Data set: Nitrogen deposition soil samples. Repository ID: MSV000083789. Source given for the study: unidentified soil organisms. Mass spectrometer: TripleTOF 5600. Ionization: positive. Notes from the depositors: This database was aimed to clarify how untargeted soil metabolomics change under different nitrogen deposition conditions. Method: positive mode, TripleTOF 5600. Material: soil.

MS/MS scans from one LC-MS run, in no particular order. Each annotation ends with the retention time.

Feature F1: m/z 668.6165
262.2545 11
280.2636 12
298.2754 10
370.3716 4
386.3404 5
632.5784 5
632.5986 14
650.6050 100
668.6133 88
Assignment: Peaks explained: 650.6050 C41H80NO4+, 632.5986 C41H78NO3+. The ion is C41H82NO5+. Likely class: Sphingolipids. tR 755 s.

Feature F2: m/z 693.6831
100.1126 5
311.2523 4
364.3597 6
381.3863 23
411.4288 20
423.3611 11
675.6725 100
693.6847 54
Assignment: Fragments: 675.6725 C44H87N2O2+, 381.3863 C24H49N2O+. Tentative composition C44H89N2O3+. tR 657 s.

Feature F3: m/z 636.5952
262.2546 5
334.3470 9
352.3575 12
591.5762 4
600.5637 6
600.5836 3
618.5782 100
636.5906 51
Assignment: Main product ions: 618.5782 C40H76NO3+, 352.3575 C23H46NO+, 334.3470 C23H44N+, 262.2546 C18H32N+. C40H78NO4+; most likely C40H77NO4 as [M+H]+. No structure assigned. Likely class: Sphingolipids. tR 752 s.

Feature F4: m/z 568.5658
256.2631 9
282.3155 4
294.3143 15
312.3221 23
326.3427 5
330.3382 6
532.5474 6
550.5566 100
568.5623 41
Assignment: Fragment formulas: 550.5566 C36H72NO2+, 294.3143 C20H40N+, 256.2631 C16H34NO+. C36H73NO3, [M+H]+: Cer 36:0;O2 or an isomer (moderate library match). Sum composition; the individual chains are not resolved. Class: ceramide. tR 720 s.

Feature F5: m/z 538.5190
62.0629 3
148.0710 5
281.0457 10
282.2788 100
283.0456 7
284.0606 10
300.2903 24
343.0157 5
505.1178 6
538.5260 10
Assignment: Assigned ions: 300.2903 C18H38NO2+, 282.2788 C18H36NO+. C34H68NO3+; most likely C34H67NO3 as [M+H]+. No structure assigned. Likely class: Fatty Acyls. tR 703 s.
Ranked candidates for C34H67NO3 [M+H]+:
- 2-(hexadecanoylamino)ethyl hexadecanoate, CCCCCCCCCCCCCCCC(=O)NCCOC(=O)CCCCCCCCCCCCCCC 0.50
- CCCCCCCCCCCCCCCC(=O)NCCCCCCCCCCCCCCCCCC(=O)O (in silico) 0.03
- something else 0.47

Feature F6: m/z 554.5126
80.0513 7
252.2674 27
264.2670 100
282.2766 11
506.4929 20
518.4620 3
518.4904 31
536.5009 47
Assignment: Peaks explained: 536.5009 C34H66NO3+, 518.4904 C34H64NO2+, 506.4929 C33H64NO2+, 282.2766 C18H36NO+, 264.2670 C18H34N+, 252.2674 C17H34N+. C34H68NO4+; most likely C34H67NO4 as [M+H]+. No structure assigned. Likely class: Organooxygen compounds. tR 667 s.

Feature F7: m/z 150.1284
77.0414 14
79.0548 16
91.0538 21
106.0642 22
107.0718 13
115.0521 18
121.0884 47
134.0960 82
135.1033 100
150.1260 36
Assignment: Main product ions: 134.0960 C9H12N+, 106.0642 C7H8N+, 91.0538 C7H7+, 79.0548 C6H7+. The ion is C10H16N+. Likely class: Pyridines and derivatives. tR 748 s.

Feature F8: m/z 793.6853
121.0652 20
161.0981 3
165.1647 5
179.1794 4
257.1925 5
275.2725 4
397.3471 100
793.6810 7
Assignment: Fragments: 397.3471 C28H45O+, 121.0652 C8H9O+. The ion is C56H89O2+. tR 612 s.

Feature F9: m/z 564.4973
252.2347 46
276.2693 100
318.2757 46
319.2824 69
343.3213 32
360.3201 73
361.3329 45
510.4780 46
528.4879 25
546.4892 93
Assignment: Main product ions: 546.4892 C35H64NO3+, 361.3329 C21H45O4+, 343.3213 C21H43O3+, 319.2824 C18H39O4+, 276.2693 C19H34N+. Tentative composition C35H66NO4+. tR 644 s.

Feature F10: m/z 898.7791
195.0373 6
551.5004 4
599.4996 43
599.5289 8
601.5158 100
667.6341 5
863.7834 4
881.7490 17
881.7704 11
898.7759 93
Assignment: Fragments: 601.5158 C39H69O4+, 599.4996 C39H67O4+. [M+NH4]+ of C57H100O6. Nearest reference: TG 54:5; the fit is partial. Compound class: triacylglycerol. tR 758 s.

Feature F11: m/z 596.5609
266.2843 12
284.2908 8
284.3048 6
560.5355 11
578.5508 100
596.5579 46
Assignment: Fragment formulas: 578.5508 C37H72NO3+, 266.2843 C18H36N+. C37H74NO4+; most likely C37H73NO4 as [M+H]+. No structure assigned. Likely class: Sphingolipids. tR 682 s.

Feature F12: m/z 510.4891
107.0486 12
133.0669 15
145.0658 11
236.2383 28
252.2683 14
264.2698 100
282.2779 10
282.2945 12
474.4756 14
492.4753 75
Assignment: Fragments: 492.4753 C32H62NO2+, 282.2779 C18H36NO+, 264.2698 C18H34N+, 252.2683 C17H34N+, 236.2383 C16H30N+, 107.0486 C7H7O+. ceramide; Cer 18:1;O2/14:0; C32H63NO3; [M+H]+. Double-bond positions are not determined. tR 646 s.

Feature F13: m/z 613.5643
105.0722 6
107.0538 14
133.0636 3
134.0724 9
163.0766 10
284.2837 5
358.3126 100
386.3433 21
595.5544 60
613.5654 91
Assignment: The ion is C40H73N2O2+. Another ion of the same compound would help confirm this. tR 675 s.

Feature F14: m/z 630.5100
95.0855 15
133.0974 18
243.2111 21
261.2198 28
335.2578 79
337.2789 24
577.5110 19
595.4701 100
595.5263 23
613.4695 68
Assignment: The ion is C39H68NO5+. Likely class: Glycerolipids. tR 625 s.

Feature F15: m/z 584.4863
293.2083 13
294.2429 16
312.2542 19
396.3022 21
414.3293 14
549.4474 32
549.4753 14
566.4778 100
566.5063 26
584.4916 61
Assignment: Fragments: 566.4778 C34H64NO5+, 549.4474 C34H61O5+, 312.2542 C18H34NO3+. Tentative composition C34H66NO6+. tR 596 s.

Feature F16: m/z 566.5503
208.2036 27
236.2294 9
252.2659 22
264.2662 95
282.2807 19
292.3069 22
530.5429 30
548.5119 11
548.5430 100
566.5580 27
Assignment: Assigned ions: 548.5430 C36H70NO2+, 282.2807 C18H36NO+, 264.2662 C18H34N+. ceramide; Cer 18:1;O2/18:0; C36H71NO3; [M+H]+. Double-bond positions are not determined. tR 712 s.

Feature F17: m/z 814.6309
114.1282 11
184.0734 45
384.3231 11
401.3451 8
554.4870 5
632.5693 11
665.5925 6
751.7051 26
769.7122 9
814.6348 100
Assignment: Assigned ions: 632.5693 C37H79NO4P+, 184.0734 C5H15NO4P+, 114.1282 C7H16N+. Level 3: PC 38:2 | C46H88NO8P | [M+H]+. Sum composition; the individual chains are not resolved. tR 717 s.

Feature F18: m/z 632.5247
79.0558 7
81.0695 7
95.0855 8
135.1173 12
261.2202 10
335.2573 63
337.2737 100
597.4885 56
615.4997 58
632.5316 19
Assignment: Main product ions: 615.4997 C39H67O5+, 337.2737 C21H37O3+, 335.2573 C21H35O3+. Lipid: DG 18:2_18:3 (C39H66O5, [M+NH4]+). Chain lengths come from the fragments; sn-positions and double-bond positions are open. tR 641 s.

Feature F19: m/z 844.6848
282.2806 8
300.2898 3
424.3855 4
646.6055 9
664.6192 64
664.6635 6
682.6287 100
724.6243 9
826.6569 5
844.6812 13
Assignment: Fragments: 682.6287 C42H84NO5+, 664.6192 C42H82NO4+. C48H94NO10+; most likely C48H93NO10 as [M+H]+. No structure assigned. Likely class: Sphingolipids. tR 730 s.

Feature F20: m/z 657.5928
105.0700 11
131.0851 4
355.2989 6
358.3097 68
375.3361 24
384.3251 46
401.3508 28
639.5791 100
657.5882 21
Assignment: Assigned ions: 639.5791 C42H75N2O2+, 384.3251 C26H42NO+, 358.3097 C24H40NO+. Tentative composition C42H77N2O3+. Likely class: Fatty Acyls. tR 605 s.

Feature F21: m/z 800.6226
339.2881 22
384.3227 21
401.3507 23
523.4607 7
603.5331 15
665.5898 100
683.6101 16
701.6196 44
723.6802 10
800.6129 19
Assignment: Fragment formulas: 603.5331 C39H71O4+, 339.2881 C21H39O3+. Formula only (level 4): ion C45H86NO10+; adduct uncertain. tR 683 s.

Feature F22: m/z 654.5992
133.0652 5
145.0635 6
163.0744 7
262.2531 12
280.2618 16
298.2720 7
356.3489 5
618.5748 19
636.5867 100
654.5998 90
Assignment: Peaks explained: 636.5867 C40H78NO4+, 280.2618 C18H34NO+. C40H80NO5+; most likely C40H79NO5 as [M+H]+. No structure assigned. Likely class: Sphingolipids. tR 730 s.

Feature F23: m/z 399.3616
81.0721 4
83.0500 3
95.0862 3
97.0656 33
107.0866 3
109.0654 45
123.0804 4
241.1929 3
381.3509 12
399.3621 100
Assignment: Fragments: 381.3509 C28H45+, 109.0654 C7H9O+, 97.0656 C6H9O+. The ion is C28H47O+. Likely class: Steroids and steroid derivatives. tR 636 s.

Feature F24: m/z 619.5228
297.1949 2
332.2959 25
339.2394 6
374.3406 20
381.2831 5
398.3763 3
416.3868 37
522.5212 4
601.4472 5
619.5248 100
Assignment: Main product ions: 416.3868 C28H50NO+, 398.3763 C28H48N+, 374.3406 C25H44NO+, 332.2959 C22H38NO+, 297.1949 C19H25N2O+. C41H67N2O2+; most likely C41H66N2O2 as [M+H]+. No structure assigned. Likely class: Benzene and substituted derivatives. tR 696 s.
Ranked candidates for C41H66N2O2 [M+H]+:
- CCCCCCCCCCCCCCCC(=O)N(C(=O)Nc1c(C(C)C)cccc1C(C)C)c1c(C(C)C)cccc1C(C)C (in silico) 0.16
- something else 0.84

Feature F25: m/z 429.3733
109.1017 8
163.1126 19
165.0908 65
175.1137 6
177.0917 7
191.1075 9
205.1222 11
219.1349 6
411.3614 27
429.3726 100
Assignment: Fragment formulas: 411.3614 C29H47O+, 165.0908 C10H13O2+. The ion is C29H49O2+. tR 604 s.

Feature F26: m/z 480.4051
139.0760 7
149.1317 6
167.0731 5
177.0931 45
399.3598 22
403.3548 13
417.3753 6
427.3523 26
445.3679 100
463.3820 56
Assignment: C29H54NO4+; most likely C29H50O4 as [M+NH4]+. No structure assigned. tR 601 s.
Ranked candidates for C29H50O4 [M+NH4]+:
- CC1=C(CCC(C)(O)CCCC(C)CCCC(C)CCCC(C)C)C(=O)C2(C)OC2(C)C1=O 0.16
- Alpha-Tocospiro A, CC(=O)C1(O)C(C)=C(C)C(=O)C12CCC(C)(CCCC(C)CCCC(C)CCCC(C)C)O2 0.15
- CC1=C(C)C(=O)C2(CCC(C)(O)CCCC(C)CCCC(C)CCCC(C)C)OC2(C)C1=O 0.10
- CC1=C2CCC(C)(CCCC(C)CCCC(C)CCCC(C)C)OC23OC3(C)C(C)(O)C1=O 0.07
- CC(=O)C12OC(C)(CCCC(C)CCCC(C)CCCC(C)C)CCC1(O)C(=O)C(C)=C2C 0.05
- something else 0.47

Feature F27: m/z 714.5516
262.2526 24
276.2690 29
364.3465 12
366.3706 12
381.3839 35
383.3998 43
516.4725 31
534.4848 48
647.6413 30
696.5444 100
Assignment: Fragments: 696.5444 C40H74NO8+, 534.4848 C34H64NO3+, 276.2690 C19H34N+, 262.2526 C18H32N+. C40H76NO9+; most likely C40H75NO9 as [M+H]+. No structure assigned. Likely class: Sphingolipids. tR 630 s.

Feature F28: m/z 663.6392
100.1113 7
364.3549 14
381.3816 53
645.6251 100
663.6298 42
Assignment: Fragment formulas: 645.6251 C42H81N2O2+, 381.3816 C24H49N2O+, 364.3549 C24H46NO+. Tentative composition C42H83N2O3+. Likely class: Fatty Acyls. tR 609 s.

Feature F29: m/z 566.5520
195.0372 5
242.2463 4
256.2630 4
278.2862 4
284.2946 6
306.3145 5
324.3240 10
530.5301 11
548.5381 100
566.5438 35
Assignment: Fragment formulas: 548.5381 C36H70NO2+, 530.5301 C36H68NO+. C36H72NO3+; most likely C36H71NO3 as [M+H]+. No structure assigned. Likely class: Sphingolipids. tR 688 s.

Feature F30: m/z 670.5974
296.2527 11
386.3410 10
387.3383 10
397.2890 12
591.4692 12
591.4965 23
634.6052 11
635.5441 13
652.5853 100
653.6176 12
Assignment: The ion is C40H80NO6+. tR 693 s.
